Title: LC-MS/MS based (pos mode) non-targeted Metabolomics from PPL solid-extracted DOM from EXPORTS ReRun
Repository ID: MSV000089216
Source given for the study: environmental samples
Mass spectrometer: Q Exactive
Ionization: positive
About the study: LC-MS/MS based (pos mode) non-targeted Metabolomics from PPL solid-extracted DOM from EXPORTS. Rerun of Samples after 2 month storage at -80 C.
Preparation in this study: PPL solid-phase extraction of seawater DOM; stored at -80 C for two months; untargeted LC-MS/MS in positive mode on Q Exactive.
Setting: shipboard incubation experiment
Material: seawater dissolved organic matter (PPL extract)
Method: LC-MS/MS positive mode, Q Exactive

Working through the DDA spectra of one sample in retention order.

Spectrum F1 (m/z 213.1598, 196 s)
69.0705 162 C5H9+; 70.0657 160 C4H8N+; 79.0546 27; 83.0496 35; 86.0970 156 C5H12N+; 88.0761 33; 95.0494 43 C6H7O+; 95.0857 27; 97.0653 33; 100.0761 176 C5H10NO+; 107.0857 33; 109.0653 30; 111.0441 175 C6H7O2+; 112.0764 95 C6H10NO+; 125.0593 33; 128.0709 212 C6H10NO2+ (loss of C5H11N); 129.0701 29; 140.0710 90 C7H10NO2+ (loss of C4H11N); 141.0703 38; 142.0775 53; 143.0859 43; 149.9403 49; 153.0545 54; 157.1011 58; 167.0695 48; 167.0851 44; 168.1383 999 C10H18NO+ (loss of CH3NO); 171.0806 49; 185.0600 30; 185.0970 112; 185.1328 28; 195.0818 33; 195.1006 31; 195.1191 28; 196.1333 905 C11H18NO2+ (loss of NH3); 213.1613 44 C11H21N2O2+ precursor
ID: The ion is C11H21N2O2+.

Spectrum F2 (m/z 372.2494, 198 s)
55.0550 23; 59.0499 67 C3H7O+; 74.0971 63 C4H12N+; 83.0861 42 C6H11+; 89.0602 77; 100.0762 73 C5H10NO+; 100.1125 226 C6H14N+; 111.0444 114 C6H7O2+; 112.0760 26; 117.0549 201 C5H9O3+; 126.0917 20; 128.0708 194 C6H10NO2+; 133.0862 37; 140.0708 81 C7H10NO2+; 182.1541 377 C11H20NO+; 209.1650 42 C12H21N2O+; 210.1490 999 C12H20NO2+; 227.1755 96 C12H23N2O2+; 228.1596 195 C12H22NO3+; 245.1861 84 C12H25N2O3+; 337.2122 181 C18H29N2O4+ (loss of H2O + NH3); 354.2388 54; 355.2235 59 C18H31N2O5+ (loss of NH3)
ID: The ion is C18H34N3O5+. Likely class: Fatty Acyls.

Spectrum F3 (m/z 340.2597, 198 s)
55.0550 49 C4H7+; 69.0705 55 C5H9+; 74.0971 55 C4H12N+; 83.0862 85 C6H11+; 96.0813 43 C6H10N+; 97.0651 22; 98.0971 25; 100.1125 891 C6H14N+; 113.1077 21; 114.0917 215 C6H12NO+; 117.1390 75 C6H17N2+; 126.0915 68 C7H12NO+; 139.0866 23; 182.1540 18; 195.1496 21; 195.1854 41 C12H23N2+; 196.1698 285 C12H22NO+; 209.1649 114 C12H21N2O+; 210.1491 69 C12H20NO2+; 213.1962 695 C12H25N2O+; 223.1443 60 C12H19N2O2+; 226.1915 150 C12H24N3O+; 227.1758 19; 322.2488 841; 340.2594 999 C18H34N3O3+ precursor
ID: C18H34N3O3+; most likely C18H33N3O3 as [M+H]+. No structure assigned.
Candidates for C18H33N3O3 [M+H]+, with the chance of each: O=C1CCCCCNC(=O)CCCCC(=O)NCCCCCCN1 (in silico) 17% | O=C1CCCCCNC(=O)CCCCCNC(=O)CCCCCN1 12% | none of these 71%

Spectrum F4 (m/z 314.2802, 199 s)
55.0550 41 C4H7+; 71.0862 32; 74.0971 63 C4H12N+; 83.0861 59 C6H11+; 85.0654 42 C5H9O+; 88.1127 92 C5H14N+; 100.1125 999 C6H14N+; 110.0605 25; 117.1389 54 C6H17N2+; 170.1541 495 C10H20NO+; 198.1490 677 C11H20NO2+; 209.1650 224; 227.1754 130 C12H23N2O2+ (loss of C5H13N); 296.2706 41 C17H34N3O+ (loss of H2O); 314.2802 950 C17H36N3O2+ precursor
ID: C17H36N3O2+; most likely C17H35N3O2 as [M+H]+. No structure assigned.
Candidates for C17H35N3O2 [M+H]+, with the chance of each: CCCCCNC(=O)CCCCC(=O)NCCCCCCN (in silico) 20% | none of these 80%

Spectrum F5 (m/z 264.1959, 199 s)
58.0659 173 C3H8N+; 69.0706 53 C5H9+; 91.0548 999 C7H7+; 129.0913 41 C7H13O2+; 172.1333 393 C9H18NO2+ (loss of C7H8); 218.0376 37; 246.1142 22; 264.1960 664 C16H26NO2+ precursor
ID: C16H26NO2+; most likely C16H26NO2 as [M]+. No structure assigned.
Candidates, with the chance of each: COC(=O)CCCCC[N+](C)(C)Cc1ccccc1 as [M]+ (in silico) 21% | methyl 6-[benzyl(ethyl)amino]hexanoate, CCN(CCCCCC(=O)OC)Cc1ccccc1 as [M+H]+ 9% | none of these 70%

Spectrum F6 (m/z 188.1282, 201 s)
55.0549 49 C4H7+; 58.0658 25; 67.0548 40; 69.0706 41 C5H9+; 79.0548 50 C6H7+; 83.0860 102 C6H11+; 93.0704 28; 97.1017 167 C7H13+ (loss of C2H5NO3); 107.0859 163 C8H11+ (loss of CH7NO3); 114.0917 999 C6H12NO+ (loss of C3H6O2); 124.1123 82 C8H14N+ (loss of CH2O2 + H2O); 125.0963 193 C8H13O+ (loss of CH5NO2); 135.0805 107 C9H11O+ (loss of 2 H2O + NH3); 142.1228 103 C8H16NO+ (loss of CH2O2); 146.1179 21; 152.1068 31; 153.0912 84 C9H13O2+ (loss of H2O + NH3); 160.0757 38; 167.0556 27; 170.1176 383 C9H16NO2+ (loss of H2O)
ID: The ion is C9H18NO3+.

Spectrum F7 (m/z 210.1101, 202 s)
53.0407 52; 69.0343 73 C4H5O+; 93.0702 60 C7H9+; 95.0861 53 C7H11+; 97.0654 53 C6H9O+; 98.0606 127 C5H8NO+; 122.0602 56 C7H8NO+ (loss of C2H9NaO2); 124.0759 67 C7H10NO+ (loss of C2H7NaO2); 150.0917 143 C9H12NO+ (loss of H5NaO2); 164.0696 64 C7H11NNaO2+ (loss of C2H6O); 164.1074 108; 182.1182 63; 186.9068 68; 192.0647 90; 192.1031 103; 196.0596 61; 210.1106 999 C9H17NNaO3+ precursor
ID: The ion is C9H17NNaO3+. This ion alone may not settle the call.

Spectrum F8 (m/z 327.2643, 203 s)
55.0550 32 C4H7+; 69.0704 21 C5H9+; 74.0970 49 C4H12N+; 83.0494 14; 83.0862 44 C6H11+; 98.9844 24; 100.1125 514 C6H14N+; 111.0444 64 C6H7O2+; 117.1389 38 C6H17N2+; 119.0857 18; 133.1015 14; 135.0807 15; 143.0703 18; 145.1012 14; 149.0598 16; 168.1747 140 C11H22N+; 173.0961 14; 175.0753 16; 175.1118 14; 177.0907 14; 179.0700 15; 182.1543 17; 185.2013 30 C11H25N2+; 189.0907 18; 193.0852 15; 203.0709 14; 203.1067 15; 209.1648 69 C12H21N2O+; 210.1488 50 C12H20NO2+; 217.0858 17; 227.1754 33 C12H23N2O2+; 245.1170 14; 259.2018 119 C13H27N2O3+ (loss of C5H8); 263.0918 17; 295.2388 15; 327.2641 999 C18H35N2O3+ precursor
ID: C18H35N2O3+; most likely C18H34N2O3 as [M+H]+. No structure assigned.

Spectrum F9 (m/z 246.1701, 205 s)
55.0548 52 C4H7+; 69.0705 274 C5H9+; 70.0656 46 C4H8N+; 73.0651 20; 74.0969 21; 83.0496 51 C5H7O+; 86.0970 999 C5H12N+; 87.0810 170 C5H11O+; 97.0652 28; 100.0763 88 C5H10NO+; 101.0597 46 C5H9O2+; 104.0706 20; 104.1074 277 C5H14NO+; 111.0443 310 C6H7O2+; 112.0762 63 C6H10NO+; 115.0759 88 C6H11O2+; 128.0706 152 C6H10NO2+; 129.0548 100 C6H9O3+; 140.0708 108; 143.0706 59 C7H11O3+; 154.0864 20; 168.1385 326 C10H18NO+ (loss of C2H6O3); 173.0963 21; 182.0812 30; 186.1489 485 C10H20NO2+ (loss of C2H4O2); 196.1334 617 C11H18NO2+ (loss of CH6O2); 196.1541 22; 214.1198 21; 214.1439 785 C11H20NO3+ (loss of CH4O)
ID: The ion is C12H24NO4+.

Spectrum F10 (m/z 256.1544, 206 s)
55.0549 38; 69.0705 411 C5H9+; 79.0550 24; 83.0497 33; 87.0812 32; 96.0813 627 C6H10N+; 97.0652 90 C6H9O+; 111.0444 35; 114.0917 999 C6H12NO+; 129.0912 186 C7H13O2+; 146.1180 43 C7H16NO2+; 178.1228 154 C11H16NO+ (loss of C2H6O3); 180.1384 48 C11H18NO+ (loss of C2H4O3); 206.1177 215 C12H16NO2+ (loss of CH6O2); 224.1282 143 C12H18NO3+ (loss of CH4O); 228.1595 338 C12H22NO3+ (loss of CO)
ID: The ion is C13H22NO4+. Likely class: Fatty Acyls.

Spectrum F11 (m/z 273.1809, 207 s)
69.0705 220 C5H9+; 96.0812 610 C6H10N+; 97.0652 70 C6H9O+; 100.0761 143 C5H10NO+; 111.0444 106 C6H7O2+; 114.0916 999 C6H12NO+; 128.0708 167 C6H10NO2+; 129.0912 319 C7H13O2+; 146.1176 123 C7H16NO2+; 178.1227 130 C11H16NO+ (loss of C2H9NO3); 180.1384 59 C11H18NO+ (loss of C2H7NO3); 206.1176 357 C12H16NO2+ (loss of CH9NO2); 224.1281 533 C12H18NO3+ (loss of CH7NO); 228.1594 400 C12H22NO3+ (loss of CH3NO); 256.1543 309 C13H22NO4+ (loss of NH3); 273.1830 23 C13H25N2O4+ precursor
ID: C13H25N2O4+; most likely C13H24N2O4 as [M+H]+. No structure assigned.
Candidates for C13H24N2O4 [M+H]+, with the chance of each: COC(=O)CCCCCNC(=O)CCCCC(N)=O (in silico) 19% | none of these 81%

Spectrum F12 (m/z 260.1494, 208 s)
55.0549 40; 73.0655 20; 83.0497 25; 100.0762 999 C5H10NO+; 101.0600 23; 111.0443 44 C6H7O2+; 115.0757 181 C6H11O2+; 132.1023 31; 164.1073 104 C10H14NO+ (loss of C2H8O4); 166.1232 24; 192.1021 235 C11H14NO2+ (loss of CH8O3); 210.1129 82 C11H16NO3+ (loss of CH6O2); 214.1442 106 C11H20NO3+ (loss of CH2O2); 228.1020 55; 242.1395 65 C12H20NO4+ (loss of H2O)
ID: C12H22NO5+; most likely C12H21NO5 as [M+H]+. No structure assigned.
Candidates for C12H21NO5 [M+H]+, with the chance of each: O=C(O)CCCCCC(=O)NCCCCC(=O)O (in silico) 11% | 6-(5-carboxypentylamino)-6-oxohexanoic acid, O=C(O)CCCCCNC(=O)CCCCC(=O)O 4% | CC(C)C(NC(=O)CCCCCC(=O)O)C(=O)O (in silico) 3% | none of these 82%

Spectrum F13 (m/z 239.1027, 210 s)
83.0496 21 C5H7O+; 93.0700 25 C7H9+; 95.0496 27 C6H7O+; 105.0701 41 C8H9+; 107.0859 41 C8H11+; 119.0857 31 C9H11+; 123.0807 32 C8H11O+; 133.0647 37 C9H9O+; 133.0761 47 C8H9N2+; 133.1015 32 C10H13+; 137.0601 41 C8H9O2+; 137.0965 28 C9H13O+; 145.0762 22 C9H9N2+ (loss of C2H6O4); 147.0551 29 C8H7N2O+ (loss of C3H8O3); 147.0806 57 C10H11O+ (loss of CH4N2O3); 149.0955 29; 151.0757 44 C9H11O2+ (loss of C2H4N2O2); 151.1123 25 C10H15O+ (loss of CN2O3); 161.0714 356 C9H9N2O+ (loss of C2H6O3); 161.0961 32; 165.0910 26 C10H13O2+ (loss of CH2N2O2); 175.0755 35; 175.1119 36; 179.0832 126; 179.1063 23; 180.0892 97 C9H12N2O2+•; 189.0663 57 C10H9N2O2+ (loss of CH6O2); 193.0847 36; 193.0996 64; 194.1049 26; 207.0765 112 C10H11N2O3+ (loss of CH4O); 211.1118 30; 218.8206 56; 221.0954 105; 221.1171 27; 239.1032 999 C11H15N2O4+ precursor
ID: C11H15N2O4+; most likely C11H14N2O4 as [M+H]+. No structure assigned.
Candidates for C11H14N2O4 [M+H]+, with the chance of each: 3-[5-(3-methoxy-3-oxopropyl)pyrazin-2-yl]propanoic acid, COC(=O)CCc1cnc(CCC(=O)O)cn1 27% | none of these 73%

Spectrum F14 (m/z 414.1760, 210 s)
57.0707 93 C4H9+; 74.0971 999; 159.0802 25; 197.0969 21; 201.0907 21; 218.0600 125 C15H8NO+; 219.1020 21; 287.1264 24; 303.3396 23; 315.1215 24; 333.1326 34; 343.1156 22; 361.1279 35; 379.1397 34; 414.1740 22 C19H28NO9+ precursor
ID: The ion is C19H28NO9+.

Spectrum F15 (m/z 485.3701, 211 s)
53.9288 43; 53.9315 19; 55.0549 76 C4H7+; 74.0971 266 C4H12N+; 75.1002 38; 83.0499 23; 83.0861 77 C6H11+; 100.1125 923 C6H14N+; 109.0654 23; 111.0443 56 C6H7O2+; 128.0709 68 C6H10NO2+; 139.0754 22; 139.0865 26; 140.0711 31; 182.1539 151 C11H20NO+; 194.7881 21; 209.1652 264 C12H21N2O+; 210.1489 504 C12H20NO2+; 227.1760 89 C12H23N2O2+; 242.1749 71; 259.2018 109 C13H27N2O3+; 326.2814 30; 343.3069 51 C18H39N4O2+; 369.2388 24; 435.3274 20; 453.3428 105; 467.3587 54; 485.3697 999 C25H49N4O5+ precursor
ID: C25H49N4O5+; most likely C25H48N4O5 as [M+H]+. No structure assigned.

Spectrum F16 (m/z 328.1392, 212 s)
69.0340 65 C4H5O+; 74.0970 999 C4H12N+; 83.0497 69 C5H7O+; 93.0705 90 C7H9+; 135.0807 97 C9H11O+; 140.1073 781 C8H14NO+; 147.0819 62 C10H11O+; 153.0182 191 C7H5O4+; 159.1178 61 C12H15+; 160.0769 66 C10H10NO+; 161.0957 96 C11H13O+; 171.0288 108 C7H7O5+; 173.0950 75; 175.1114 63 C12H15O+; 182.0815 61 C9H12NO3+; 185.0956 67; 203.1068 83 C13H15O2+; 204.1013 57; 205.0842 63; 207.0992 71; 221.1168 65; 222.1128 58 C12H16NO3+; 236.0938 62; 247.0960 106; 250.1068 111; 264.1238 93 C14H18NO4+ (loss of CH2O2 + H2O); 265.1059 122; 268.1179 80 C13H18NO5+ (loss of C2H4O2); 278.1035 72 C14H16NO5+ (loss of CH6O2); 282.1353 76 C14H20NO5+ (loss of CH2O2); 292.1205 70; 292.1542 84; 293.1024 106 C15H17O6+ (loss of H2O + NH3); 303.3159 99; 303.3503 63; 310.1285 170 C15H20NO6+ (loss of H2O)
ID: The ion is C15H22NO7+.

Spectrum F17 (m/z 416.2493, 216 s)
57.0706 64 C4H9+; 59.0499 185 C3H7O+; 74.0970 999; 87.0447 21; 89.0602 148 C4H9O2+; 95.0490 20; 103.0392 43 C4H7O3+; 103.0755 44 C5H11O2+; 117.0549 386 C5H9O3+; 133.0860 62 C6H13O3+; 147.0802 23; 161.0817 25; 189.0906 22; 215.1066 21; 229.1227 25; 289.1058 28; 307.1166 25; 317.1011 31; 321.0972 26; 335.1112 22; 381.1133 24; 416.2465 91 C17H38NO10+ precursor
ID: The ion is C17H38NO10+. Likely class: Carboxylic acids and derivatives.

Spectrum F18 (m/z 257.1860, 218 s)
81.0704 97 C6H9+; 98.0968 999 C6H12N+; 100.0761 87 C5H10NO+; 111.0443 69 C6H7O2+; 128.0708 93 C6H10NO2+; 130.1227 26; 180.1383 47 C11H18NO+ (loss of C2H7NO2); 208.1333 126 C12H18NO2+ (loss of CH7NO); 212.1645 140 C12H22NO2+ (loss of CH3NO); 222.1489 34; 240.1593 96 C13H22NO3+ (loss of NH3)
ID: C13H25N2O3+; most likely C13H24N2O3 as [M+H]+. No structure assigned.
